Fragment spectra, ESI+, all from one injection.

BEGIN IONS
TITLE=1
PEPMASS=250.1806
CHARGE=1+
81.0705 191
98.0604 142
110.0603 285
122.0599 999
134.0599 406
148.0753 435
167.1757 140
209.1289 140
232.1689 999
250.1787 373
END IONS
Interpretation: C15H24NO2+; most likely C15H23NO2 as [M+H]+. No structure assigned. Confidence 0.90. RT 60.4 min.
Peak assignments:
  250.1787 = C15H24NO2+ precursor
  232.1689 = C15H22NO+ (loss of H2O)
  148.0753 = C9H10NO+ (loss of C6H14O)
  134.0599 = C8H8NO+ (loss of C7H16O)
  122.0599 = C7H8NO+ (loss of C8H16O)
  110.0603 = C6H8NO+ (loss of C9H16O)
  98.0604 = C5H8NO+ (loss of C10H16O)
  81.0705 = C6H9+ (loss of C9H15NO2)

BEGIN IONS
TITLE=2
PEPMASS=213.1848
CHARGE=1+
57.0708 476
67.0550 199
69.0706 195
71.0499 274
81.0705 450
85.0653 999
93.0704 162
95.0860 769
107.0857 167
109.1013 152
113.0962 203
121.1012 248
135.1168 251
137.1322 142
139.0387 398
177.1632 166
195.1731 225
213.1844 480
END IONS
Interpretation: C13H25O2+; most likely C13H24O2 as [M+H]+. No structure assigned. Confidence 0.88. RT 60.5 min.
Ranked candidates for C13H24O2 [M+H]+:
  CCCCC(=O)CCCCCCC(C)=O (in silico) (7%)
  other (93%)
Peak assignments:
  213.1844 = C13H25O2+ precursor
  195.1731 = C13H23O+ (loss of H2O)
  177.1632 = C13H21+ (loss of 2 H2O)
  137.1322 = C10H17+ (loss of C3H8O2)
  135.1168 = C10H15+ (loss of C3H10O2)
  113.0962 = C7H13O+ (loss of C6H12O)
  109.1013 = C8H13+ (loss of C5H12O2)
  107.0857 = C8H11+ (loss of C5H14O2)
  95.0860 = C7H11+ (loss of C6H14O2)
  93.0704 = C7H9+ (loss of C6H16O2)
  85.0653 = C5H9O+ (loss of C8H16O)
  81.0705 = C6H9+ (loss of C7H16O2)
  71.0499 = C4H7O+ (loss of C9H18O)
  69.0706 = C5H9+ (loss of C8H16O2)
  67.0550 = C5H7+ (loss of C8H18O2)
  57.0708 = C4H9+ (loss of C9H16O2)

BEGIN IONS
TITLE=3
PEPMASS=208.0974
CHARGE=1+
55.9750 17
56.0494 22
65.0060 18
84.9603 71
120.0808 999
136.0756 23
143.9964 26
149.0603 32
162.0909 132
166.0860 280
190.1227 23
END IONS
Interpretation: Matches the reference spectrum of N-acetylphenylalanine. Formula C11H13NO3, ion [M+H]+, structure c1ccccc1CC(NC(C)=O)C(=O)O. Class: Carboxylic acids and derivatives. RT 60.5 min.
Peak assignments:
  166.0860 = C9H12NO2+ (loss of C2H2O)
  162.0909 = C10H12NO+ (loss of CH2O2)
  149.0603 = C9H9O2+ (loss of C2H5NO)
  120.0808 = C8H10N+ phenylalanine immonium

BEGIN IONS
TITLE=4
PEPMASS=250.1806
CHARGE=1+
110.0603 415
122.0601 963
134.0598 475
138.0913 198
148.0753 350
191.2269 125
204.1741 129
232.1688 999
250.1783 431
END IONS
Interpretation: C15H24NO2+; most likely C15H23NO2 as [M+H]+. No structure assigned. Confidence 0.91. RT 60.5 min.
Peak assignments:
  250.1783 = C15H24NO2+ precursor
  232.1688 = C15H22NO+ (loss of H2O)
  204.1741 = C14H22N+ (loss of CH2O2)
  148.0753 = C9H10NO+ (loss of C6H14O)
  138.0913 = C8H12NO+ (loss of C7H12O)
  134.0598 = C8H8NO+ (loss of C7H16O)
  122.0601 = C7H8NO+ (loss of C8H16O)
  110.0603 = C6H8NO+ (loss of C9H16O)

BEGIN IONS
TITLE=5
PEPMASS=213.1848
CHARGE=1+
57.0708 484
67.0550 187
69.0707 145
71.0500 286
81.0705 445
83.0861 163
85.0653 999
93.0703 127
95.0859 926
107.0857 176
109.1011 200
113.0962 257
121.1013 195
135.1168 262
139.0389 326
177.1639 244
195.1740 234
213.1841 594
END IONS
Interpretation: C13H25O2+; most likely C13H24O2 as [M+H]+. No structure assigned. Confidence 0.88. RT 60.5 min.
Ranked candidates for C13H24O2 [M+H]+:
  CCCCC(=O)CCCCCCC(C)=O (in silico) (7%)
  other (93%)
Peak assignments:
  213.1841 = C13H25O2+ precursor
  195.1740 = C13H23O+ (loss of H2O)
  177.1639 = C13H21+ (loss of 2 H2O)
  135.1168 = C10H15+ (loss of C3H10O2)
  113.0962 = C7H13O+ (loss of C6H12O)
  109.1011 = C8H13+ (loss of C5H12O2)
  107.0857 = C8H11+ (loss of C5H14O2)
  95.0859 = C7H11+ (loss of C6H14O2)
  93.0703 = C7H9+ (loss of C6H16O2)
  85.0653 = C5H9O+ (loss of C8H16O)
  83.0861 = C6H11+ (loss of C7H14O2)
  81.0705 = C6H9+ (loss of C7H16O2)
  71.0500 = C4H7O+ (loss of C9H18O)
  69.0707 = C5H9+ (loss of C8H16O2)
  67.0550 = C5H7+ (loss of C8H18O2)
  57.0708 = C4H9+ (loss of C9H16O2)

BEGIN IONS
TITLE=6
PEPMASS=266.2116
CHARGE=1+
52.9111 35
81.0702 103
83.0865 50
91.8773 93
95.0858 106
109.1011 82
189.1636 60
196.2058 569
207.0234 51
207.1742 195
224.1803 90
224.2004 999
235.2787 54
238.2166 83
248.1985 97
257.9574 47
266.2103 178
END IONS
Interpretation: The ion is C16H28NO2+. Confidence 0.99. RT 60.5 min.
Peak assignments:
  266.2103 = C16H28NO2+ precursor
  248.1985 = C16H26NO+ (loss of H2O)
  238.2166 = C15H28NO+ (loss of CO)
  224.2004 = C14H26NO+ (loss of C2H2O)
  207.1742 = C14H23O+ (loss of C2H5NO)
  196.2058 = C13H26N+ (loss of C3H2O2)
  189.1636 = C14H21+ (loss of C2H7NO2)
  109.1011 = C8H13+ (loss of C8H15NO2)
  95.0858 = C7H11+ (loss of C9H17NO2)
  83.0865 = C6H11+ (loss of C10H17NO2)
  81.0702 = C6H9+ (loss of C10H19NO2)

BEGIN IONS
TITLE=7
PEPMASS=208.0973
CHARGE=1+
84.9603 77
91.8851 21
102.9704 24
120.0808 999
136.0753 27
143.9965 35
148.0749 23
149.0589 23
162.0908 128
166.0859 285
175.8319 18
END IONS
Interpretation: [M+H]+ of N-acetylphenylalanine (C11H13NO3); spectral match. OC(=O)C(Cc1ccccc1)NC(C)=O. (Organic acids and derivatives > Carboxylic acids and derivatives). RT 60.5 min.
Peak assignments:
  166.0859 = C9H12NO2+ (loss of C2H2O)
  162.0908 = C10H12NO+ (loss of CH2O2)
  149.0589 = C9H9O2+ (loss of C2H5NO)
  120.0808 = C8H10N+ phenylalanine immonium

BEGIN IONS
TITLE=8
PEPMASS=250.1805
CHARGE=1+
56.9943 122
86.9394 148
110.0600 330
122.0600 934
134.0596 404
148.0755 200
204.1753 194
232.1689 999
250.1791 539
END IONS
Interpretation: C15H24NO2+; most likely C15H23NO2 as [M+H]+. No structure assigned. Confidence 0.94. RT 60.5 min.
Peak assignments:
  250.1791 = C15H24NO2+ precursor
  232.1689 = C15H22NO+ (loss of H2O)
  204.1753 = C14H22N+ (loss of CH2O2)
  148.0755 = C9H10NO+ (loss of C6H14O)
  134.0596 = C8H8NO+ (loss of C7H16O)
  122.0600 = C7H8NO+ (loss of C8H16O)
  110.0600 = C6H8NO+ (loss of C9H16O)

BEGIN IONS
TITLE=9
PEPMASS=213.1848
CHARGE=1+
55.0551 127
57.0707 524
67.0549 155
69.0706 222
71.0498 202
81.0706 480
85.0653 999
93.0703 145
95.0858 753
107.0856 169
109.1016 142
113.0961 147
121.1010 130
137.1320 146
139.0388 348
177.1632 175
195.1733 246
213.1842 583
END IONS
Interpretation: C13H25O2+; most likely C13H24O2 as [M+H]+. No structure assigned. Confidence 0.88. RT 60.5 min.
Ranked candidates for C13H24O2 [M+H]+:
  CCCCC(=O)CCCCCCC(C)=O (in silico) (7%)
  other (93%)
Peak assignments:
  213.1842 = C13H25O2+ precursor
  195.1733 = C13H23O+ (loss of H2O)
  177.1632 = C13H21+ (loss of 2 H2O)
  137.1320 = C10H17+ (loss of C3H8O2)
  113.0961 = C7H13O+ (loss of C6H12O)
  109.1016 = C8H13+ (loss of C5H12O2)
  107.0856 = C8H11+ (loss of C5H14O2)
  95.0858 = C7H11+ (loss of C6H14O2)
  93.0703 = C7H9+ (loss of C6H16O2)
  85.0653 = C5H9O+ (loss of C8H16O)
  81.0706 = C6H9+ (loss of C7H16O2)
  71.0498 = C4H7O+ (loss of C9H18O)
  69.0706 = C5H9+ (loss of C8H16O2)
  67.0549 = C5H7+ (loss of C8H18O2)
  57.0707 = C4H9+ (loss of C9H16O2)
  55.0551 = C4H7+ (loss of C9H18O2)

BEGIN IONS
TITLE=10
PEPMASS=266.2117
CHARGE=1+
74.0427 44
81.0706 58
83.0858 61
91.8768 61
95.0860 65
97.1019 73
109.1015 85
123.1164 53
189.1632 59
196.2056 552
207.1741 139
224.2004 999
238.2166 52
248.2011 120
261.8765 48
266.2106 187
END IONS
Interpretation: The ion is C16H28NO2+. Confidence 0.99. RT 60.5 min.
Peak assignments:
  266.2106 = C16H28NO2+ precursor
  248.2011 = C16H26NO+ (loss of H2O)
  238.2166 = C15H28NO+ (loss of CO)
  224.2004 = C14H26NO+ (loss of C2H2O)
  207.1741 = C14H23O+ (loss of C2H5NO)
  196.2056 = C13H26N+ (loss of C3H2O2)
  189.1632 = C14H21+ (loss of C2H7NO2)
  123.1164 = C9H15+ (loss of C7H13NO2)
  109.1015 = C8H13+ (loss of C8H15NO2)
  97.1019 = C7H13+ (loss of C9H15NO2)
  95.0860 = C7H11+ (loss of C9H17NO2)
  83.0858 = C6H11+ (loss of C10H17NO2)
  81.0706 = C6H9+ (loss of C10H19NO2)

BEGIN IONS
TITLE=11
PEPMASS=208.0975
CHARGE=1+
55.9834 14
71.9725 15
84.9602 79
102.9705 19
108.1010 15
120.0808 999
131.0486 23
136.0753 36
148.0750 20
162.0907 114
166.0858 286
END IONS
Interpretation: [M+H]+ of N-acetylphenylalanine (C11H13NO3); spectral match. CC(=O)NC(Cc1ccccc1)C(=O)O. RT 60.5 min.
Peak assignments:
  166.0858 = C9H12NO2+ (loss of C2H2O)
  162.0907 = C10H12NO+ (loss of CH2O2)
  131.0486 = C9H7O+ (loss of C2H7NO2)
  120.0808 = C8H10N+ phenylalanine immonium

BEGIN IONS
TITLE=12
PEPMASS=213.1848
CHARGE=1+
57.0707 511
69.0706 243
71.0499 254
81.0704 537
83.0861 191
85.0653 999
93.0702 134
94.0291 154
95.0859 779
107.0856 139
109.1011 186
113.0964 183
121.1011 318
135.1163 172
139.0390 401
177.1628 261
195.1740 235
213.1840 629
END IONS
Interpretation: The ion is C13H25O2+. Confidence 1.00. RT 60.5 min.
Peak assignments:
  213.1840 = C13H25O2+ precursor
  195.1740 = C13H23O+ (loss of H2O)
  177.1628 = C13H21+ (loss of 2 H2O)
  135.1163 = C10H15+ (loss of C3H10O2)
  113.0964 = C7H13O+ (loss of C6H12O)
  109.1011 = C8H13+ (loss of C5H12O2)
  107.0856 = C8H11+ (loss of C5H14O2)
  95.0859 = C7H11+ (loss of C6H14O2)
  93.0702 = C7H9+ (loss of C6H16O2)
  85.0653 = C5H9O+ (loss of C8H16O)
  83.0861 = C6H11+ (loss of C7H14O2)
  81.0704 = C6H9+ (loss of C7H16O2)
  71.0499 = C4H7O+ (loss of C9H18O)
  69.0706 = C5H9+ (loss of C8H16O2)
  57.0707 = C4H9+ (loss of C9H16O2)

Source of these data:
Source: Streptomyces coelicolor
Mass spectrometer: Diones UltiMate 3000
Preparation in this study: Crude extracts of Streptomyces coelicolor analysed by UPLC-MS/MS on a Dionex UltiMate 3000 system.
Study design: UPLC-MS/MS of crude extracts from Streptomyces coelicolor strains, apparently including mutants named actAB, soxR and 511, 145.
Project: Streptomyces data August 2019
Keywords: Streptomyces
Repository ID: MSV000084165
